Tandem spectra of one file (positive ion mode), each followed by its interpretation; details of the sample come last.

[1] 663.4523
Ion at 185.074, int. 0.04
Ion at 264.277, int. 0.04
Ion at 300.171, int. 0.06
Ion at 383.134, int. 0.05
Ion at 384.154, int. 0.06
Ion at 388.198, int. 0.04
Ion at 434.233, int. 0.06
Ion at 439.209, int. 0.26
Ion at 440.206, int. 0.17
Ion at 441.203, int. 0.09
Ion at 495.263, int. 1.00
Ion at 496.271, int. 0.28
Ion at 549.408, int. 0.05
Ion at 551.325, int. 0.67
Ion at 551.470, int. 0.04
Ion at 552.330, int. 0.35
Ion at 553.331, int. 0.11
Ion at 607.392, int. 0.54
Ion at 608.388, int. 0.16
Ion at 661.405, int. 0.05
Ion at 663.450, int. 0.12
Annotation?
Tris(2,4-di-tert-butylphenyl)phosphate, C42H63O4P, [M+H]+, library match (level 2). SMILES CC(C)(C)c1ccc(OP(=O)(Oc2ccc(C(C)(C)C)cc2C(C)(C)C)Oc2ccc(C(C)(C)C)cc2C(C)(C)C)c(C(C)(C)C)c1. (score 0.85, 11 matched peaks). Retention 13.0 min.
Assigned peaks: 495.263: C30H40O4P+; 496.271: C30H41O4P+•; 551.325: C34H48O4P+; 607.392: C38H56O4P+ (C4H8 lost); 663.450: precursor

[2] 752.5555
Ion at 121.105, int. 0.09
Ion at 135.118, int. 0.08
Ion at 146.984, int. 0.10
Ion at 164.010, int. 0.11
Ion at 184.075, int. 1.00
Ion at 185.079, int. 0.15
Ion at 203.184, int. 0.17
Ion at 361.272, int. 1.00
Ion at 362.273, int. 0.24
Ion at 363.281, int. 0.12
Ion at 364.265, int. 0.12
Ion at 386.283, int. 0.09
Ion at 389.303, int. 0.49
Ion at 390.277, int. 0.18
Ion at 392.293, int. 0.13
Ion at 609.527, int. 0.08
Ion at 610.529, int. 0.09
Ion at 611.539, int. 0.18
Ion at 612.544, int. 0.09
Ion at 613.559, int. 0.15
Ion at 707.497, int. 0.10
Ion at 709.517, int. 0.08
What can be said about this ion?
The ion is C43H79NO7P+. Estimated probability 0.99. Retention 13.2 min.
Assigned peaks: 146.984: C4H4O4P+; 184.075: C12H10NO+; 361.272: C23H37O3+; 364.265: C25H34NO+; 389.303: C25H41O3+; 609.527: C41H69O3+; 610.529: C37H73NO3P+; 611.539: C41H71O3+; 613.559: C41H73O3+; 709.517: C41H74O7P+ (C2H5N lost)

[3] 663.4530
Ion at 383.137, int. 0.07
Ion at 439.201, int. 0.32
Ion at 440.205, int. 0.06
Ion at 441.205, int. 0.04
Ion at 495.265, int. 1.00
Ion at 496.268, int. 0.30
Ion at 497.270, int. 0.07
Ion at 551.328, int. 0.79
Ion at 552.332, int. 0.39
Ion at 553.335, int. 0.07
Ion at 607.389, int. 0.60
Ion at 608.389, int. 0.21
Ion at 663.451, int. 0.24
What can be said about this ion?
[M+H]+, C42H63O4P, CC(C)(C)c1ccc(OP(=O)(Oc2ccc(C(C)(C)C)cc2C(C)(C)C)Oc2ccc(C(C)(C)C)cc2C(C)(C)C)c(C(C)(C)C)c1, Tris(2,4-di-tert-butylphenyl)phosphate [level 2]. Retention 13.0 min.
Assigned peaks: 439.201: C26H32O4P+; 495.265: C30H40O4P+; 551.328: C34H48O4P+; 607.389: C38H56O4P+ (C4H8 lost); 663.451: precursor

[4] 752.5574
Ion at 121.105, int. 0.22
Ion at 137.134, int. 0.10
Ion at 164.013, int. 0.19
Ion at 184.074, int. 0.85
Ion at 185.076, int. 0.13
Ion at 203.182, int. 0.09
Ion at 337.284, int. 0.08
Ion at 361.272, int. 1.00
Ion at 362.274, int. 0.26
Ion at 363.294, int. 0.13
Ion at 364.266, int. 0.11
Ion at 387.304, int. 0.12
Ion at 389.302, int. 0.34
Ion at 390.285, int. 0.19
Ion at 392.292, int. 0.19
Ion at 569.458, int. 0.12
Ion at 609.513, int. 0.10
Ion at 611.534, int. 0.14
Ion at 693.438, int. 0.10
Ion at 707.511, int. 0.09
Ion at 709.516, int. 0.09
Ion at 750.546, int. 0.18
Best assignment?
The ion is C43H79NO7P+. Estimated probability 0.99. Retention 12.9 min.
Assigned peaks: 184.074: C5H15NO4P+; 361.272: C23H37O3+; 363.294: C26H37N+•; 392.292: C20H43NO4P+; 709.516: C41H74O7P+ (C2H5N lost)

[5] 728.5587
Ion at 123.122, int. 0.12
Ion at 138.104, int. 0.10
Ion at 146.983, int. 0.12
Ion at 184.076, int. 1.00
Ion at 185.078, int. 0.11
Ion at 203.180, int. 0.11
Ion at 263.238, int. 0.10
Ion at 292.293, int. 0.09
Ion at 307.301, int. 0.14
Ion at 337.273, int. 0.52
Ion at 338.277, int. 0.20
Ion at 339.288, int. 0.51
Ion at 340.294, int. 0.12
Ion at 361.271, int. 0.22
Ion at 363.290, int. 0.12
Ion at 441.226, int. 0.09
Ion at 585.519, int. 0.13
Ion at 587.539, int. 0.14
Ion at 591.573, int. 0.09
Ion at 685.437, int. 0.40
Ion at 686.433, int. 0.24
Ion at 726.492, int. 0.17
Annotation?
The ion is C41H79NO7P+. Estimated probability 0.93. Retention 12.9 min.
Assigned peaks: 184.076: C12H10NO+; 203.180: C15H23+; 263.238: C18H31O+; 307.301: C21H39O+; 337.273: C21H37O3+; 339.288: C21H39O3+; 363.290: C23H39O3+; 587.539: C39H71O3+; 591.573: C39H75O3+

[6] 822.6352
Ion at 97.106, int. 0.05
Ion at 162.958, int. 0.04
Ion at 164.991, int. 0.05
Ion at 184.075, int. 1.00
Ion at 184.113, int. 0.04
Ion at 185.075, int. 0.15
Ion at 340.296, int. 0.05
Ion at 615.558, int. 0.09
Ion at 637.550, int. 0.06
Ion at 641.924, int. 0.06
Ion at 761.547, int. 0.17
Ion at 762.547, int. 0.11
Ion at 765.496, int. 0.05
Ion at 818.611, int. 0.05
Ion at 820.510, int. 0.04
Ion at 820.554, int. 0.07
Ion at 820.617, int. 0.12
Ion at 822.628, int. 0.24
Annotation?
[M+H]+ of PC O-40:5, C48H88NO7P. Estimated probability 0.91. Retention 12.7 min.
Assigned peaks: 184.075: C12H10NO+; 184.113: C13H14N+; 637.550: C36H78O6P+; 822.628: precursor

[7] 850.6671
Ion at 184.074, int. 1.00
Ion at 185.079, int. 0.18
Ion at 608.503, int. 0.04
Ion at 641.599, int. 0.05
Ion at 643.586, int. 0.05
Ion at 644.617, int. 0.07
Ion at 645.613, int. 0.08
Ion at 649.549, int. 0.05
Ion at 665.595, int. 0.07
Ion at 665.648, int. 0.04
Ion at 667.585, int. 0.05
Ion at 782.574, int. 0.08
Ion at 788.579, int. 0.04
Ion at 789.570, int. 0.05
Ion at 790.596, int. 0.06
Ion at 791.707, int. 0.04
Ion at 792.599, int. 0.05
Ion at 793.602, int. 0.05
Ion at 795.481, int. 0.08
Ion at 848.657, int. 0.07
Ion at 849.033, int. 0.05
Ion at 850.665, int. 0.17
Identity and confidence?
[M+H]+ of PC O-42:5, C50H92NO7P (rule-based lipid annotation). Retention 13.1 min.
Assigned peaks: 184.074: C5H15NO4P+; 608.503: C33H71NO6P+; 850.665: precursor

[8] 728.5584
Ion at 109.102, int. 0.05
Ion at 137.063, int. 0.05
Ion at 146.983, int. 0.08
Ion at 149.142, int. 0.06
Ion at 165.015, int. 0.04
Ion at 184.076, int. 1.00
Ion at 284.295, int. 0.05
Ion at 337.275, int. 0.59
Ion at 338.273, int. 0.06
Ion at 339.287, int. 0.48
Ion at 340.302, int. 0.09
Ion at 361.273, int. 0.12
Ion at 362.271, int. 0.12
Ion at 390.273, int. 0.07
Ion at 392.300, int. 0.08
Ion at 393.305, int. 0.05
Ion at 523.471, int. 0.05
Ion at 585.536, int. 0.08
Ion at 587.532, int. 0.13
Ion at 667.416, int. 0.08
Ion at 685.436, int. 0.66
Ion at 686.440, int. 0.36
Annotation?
The ion is C41H79NO7P+. Likely class: Glycerophospholipids. Estimated probability 0.93. Retention 13.0 min.
Assigned peaks: 109.102: C8H13+; 184.076: C12H10NO+; 284.295: C18H38NO+; 337.275: C21H37O3+; 340.302: C24H38N+; 361.273: C23H37O3+; 362.271: C22H36NO3+; 523.471: C33H63O4+; 585.536: C36H74O3P+

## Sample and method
Organism or sample type: Homo sapiens
MS platform: maXis
Study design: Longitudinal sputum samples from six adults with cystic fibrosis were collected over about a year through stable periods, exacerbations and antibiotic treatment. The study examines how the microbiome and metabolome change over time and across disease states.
Clinical group: cystic fibrosis
Method: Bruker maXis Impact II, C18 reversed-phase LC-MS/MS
Material: sputum
Extract: ethyl acetate and methanol
Study: Longitudinal CF Sputum Samples
